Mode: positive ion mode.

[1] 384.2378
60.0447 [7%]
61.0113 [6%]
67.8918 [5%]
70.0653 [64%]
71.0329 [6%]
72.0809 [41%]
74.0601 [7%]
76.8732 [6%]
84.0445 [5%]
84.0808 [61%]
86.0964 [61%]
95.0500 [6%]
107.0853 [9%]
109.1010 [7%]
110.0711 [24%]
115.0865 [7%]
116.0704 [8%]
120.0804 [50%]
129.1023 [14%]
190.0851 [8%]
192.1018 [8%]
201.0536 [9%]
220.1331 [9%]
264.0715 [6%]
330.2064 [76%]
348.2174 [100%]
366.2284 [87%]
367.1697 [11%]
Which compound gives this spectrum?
Ion formula C20H34NO6+; adduct and structure open. Estimated probability 0.99. Eluted at 3.0 min.
Fragment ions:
- 60.0447 C2H6NO+
- 70.0653 C4H8N+
- 72.0809 C4H10N+
- 74.0601 C3H8NO+
- 84.0445 C4H6NO+
- 84.0808 C5H10N+
- 86.0964 C5H12N+
- 95.0500 C6H7O+
- 107.0853 C8H11+
- 109.1010 C8H13+
- 116.0704 C5H10NO2+
- 120.0804 C8H10N+
- 192.1018 C11H14NO2+
- 201.0536 C12H9O3+
- 220.1331 C13H18NO2+
- 330.2064 C20H28NO3+ (loss of 3 H2O)
- 348.2174 C20H30NO4+ (loss of 2 H2O)
- 366.2284 C20H32NO5+ (loss of H2O)

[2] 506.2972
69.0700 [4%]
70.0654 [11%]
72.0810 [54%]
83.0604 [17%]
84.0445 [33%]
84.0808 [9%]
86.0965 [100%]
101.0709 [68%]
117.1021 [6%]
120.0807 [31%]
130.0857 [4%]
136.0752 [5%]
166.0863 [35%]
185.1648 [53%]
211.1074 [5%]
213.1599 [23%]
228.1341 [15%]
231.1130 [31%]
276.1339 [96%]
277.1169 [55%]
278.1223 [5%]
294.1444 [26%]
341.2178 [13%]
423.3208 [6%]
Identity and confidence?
Likely formula C25H39N5O6 ([M+H]+, ion C25H40N5O6+). Estimated probability 0.99. Eluted at 2.9 min.
Fragment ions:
- 69.0700 C5H9+
- 70.0654 C4H8N+
- 72.0810 C4H10N+
- 83.0604 C4H7N2+
- 84.0445 C4H6NO+
- 84.0808 C5H10N+
- 86.0965 C5H12N+
- 101.0709 C4H9N2O+
- 117.1021 C5H13N2O+
- 120.0807 C8H10N+
- 130.0857 C6H12NO2+
- 136.0752 C8H10NO+
- 166.0863 C9H12NO2+
- 185.1648 C10H21N2O+
- 211.1074 C10H15N2O3+
- 213.1599 C11H21N2O2+
- 228.1341 C10H18N3O3+
- 231.1130 C13H15N2O2+
- 276.1339 C14H18N3O3+
- 277.1169 C12H15N5O3+•
- 294.1444 C14H20N3O4+
- 341.2178 C16H29N4O4+
Candidates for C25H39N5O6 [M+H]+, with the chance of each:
- CCC(C)C(N)C(=O)NC(C(=O)NC(CCC(N)=O)C(=O)NC(Cc1ccccc1)C(=O)O)C(C)C (in silico) 20%
- not listed 80%

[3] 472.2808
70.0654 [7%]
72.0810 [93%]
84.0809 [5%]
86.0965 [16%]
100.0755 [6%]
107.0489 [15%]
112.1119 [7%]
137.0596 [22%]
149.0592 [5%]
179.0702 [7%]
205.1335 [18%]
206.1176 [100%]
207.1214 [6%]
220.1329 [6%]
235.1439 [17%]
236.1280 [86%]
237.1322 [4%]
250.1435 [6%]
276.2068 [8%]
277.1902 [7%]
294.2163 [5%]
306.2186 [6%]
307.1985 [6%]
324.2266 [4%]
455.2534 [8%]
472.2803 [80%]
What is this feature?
Likely formula C26H37N3O5 ([M+H]+, ion C26H38N3O5+). Estimated probability 0.94. Eluted at 2.9 min.
Fragment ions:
- 70.0654 C4H8N+
- 72.0810 C4H10N+
- 84.0809 C5H10N+
- 86.0965 C5H12N+
- 100.0755 C5H10NO+
- 107.0489 C7H7O+
- 112.1119 C7H14N+
- 137.0596 C8H9O2+
- 149.0592 C9H9O2+
- 179.0702 C10H11O3+
- 205.1335 C12H17N2O+
- 206.1176 C12H16NO2+
- 220.1329 C13H18NO2+
- 235.1439 C13H19N2O2+
- 236.1280 C13H18NO3+
- 250.1435 C14H20NO3+
- 276.2068 C16H26N3O+
- 277.1902 C16H25N2O2+
- 294.2163 C16H28N3O2+
- 455.2534 C26H35N2O5+ (loss of NH3)
- 472.2803 C26H38N3O5+ (precursor)
Candidates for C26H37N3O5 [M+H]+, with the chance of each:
- COc1cc(CCC(=O)NCCCN(CCCCN)C(=O)CCc2ccc(O)cc2)ccc1O (in silico) 12%
- COc1cc(CCC(=O)N(CCCCN)CCCNC(=O)CCc2ccc(O)cc2)ccc1O (in silico) 5%
- not listed 83%

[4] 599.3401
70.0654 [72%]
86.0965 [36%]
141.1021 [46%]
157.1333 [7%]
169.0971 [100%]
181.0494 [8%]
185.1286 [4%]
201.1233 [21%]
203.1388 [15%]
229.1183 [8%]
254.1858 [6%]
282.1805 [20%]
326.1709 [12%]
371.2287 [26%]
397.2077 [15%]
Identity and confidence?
Likely formula C27H46N6O9 ([M+H]+, ion C27H47N6O9+). Estimated probability 0.99. Eluted at 3.0 min.
Fragment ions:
- 70.0654 C4H8N+
- 86.0965 C5H12N+
- 141.1021 C7H13N2O+
- 157.1333 C8H17N2O+
- 169.0971 C8H13N2O2+
- 181.0494 C9H9O4+
- 185.1286 C9H17N2O2+
- 201.1233 C9H17N2O3+
- 203.1388 C9H19N2O3+
- 229.1183 C10H17N2O4+
- 254.1858 C13H24N3O2+
- 282.1805 C14H24N3O3+
- 326.1709 C15H24N3O5+
- 397.2077 C18H29N4O6+

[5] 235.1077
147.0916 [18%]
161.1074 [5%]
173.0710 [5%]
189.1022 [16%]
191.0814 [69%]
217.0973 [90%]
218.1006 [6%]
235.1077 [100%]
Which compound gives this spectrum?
Ion formula C12H15N2O3+; adduct and structure open. Estimated probability 1.00. Eluted at 2.9 min.
Fragment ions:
- 147.0916 C9H11N2+ (loss of C3H4O3)
- 161.1074 C10H13N2+ (loss of C2H2O3)
- 173.0710 C10H9N2O+ (loss of C2H6O2)
- 189.1022 C11H13N2O+ (loss of CH2O2)
- 191.0814 C10H11N2O2+ (loss of C2H4O)
- 217.0973 C12H13N2O2+ (loss of H2O)
- 235.1077 C12H15N2O3+ (precursor)

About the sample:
Species: Homo sapiens
Acquired on: Q Exactive
Preparation in this study: Fecal samples resuspended in 5 or 50 percent ACN or MeOH; Q Exactive LC-MS/MS.
Study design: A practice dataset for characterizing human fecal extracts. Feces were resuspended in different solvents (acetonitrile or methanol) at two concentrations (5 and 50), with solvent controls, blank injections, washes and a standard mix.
This injection: material: feces; extract: 50% acetonitrile
Data set: Fecal characterization test dataset
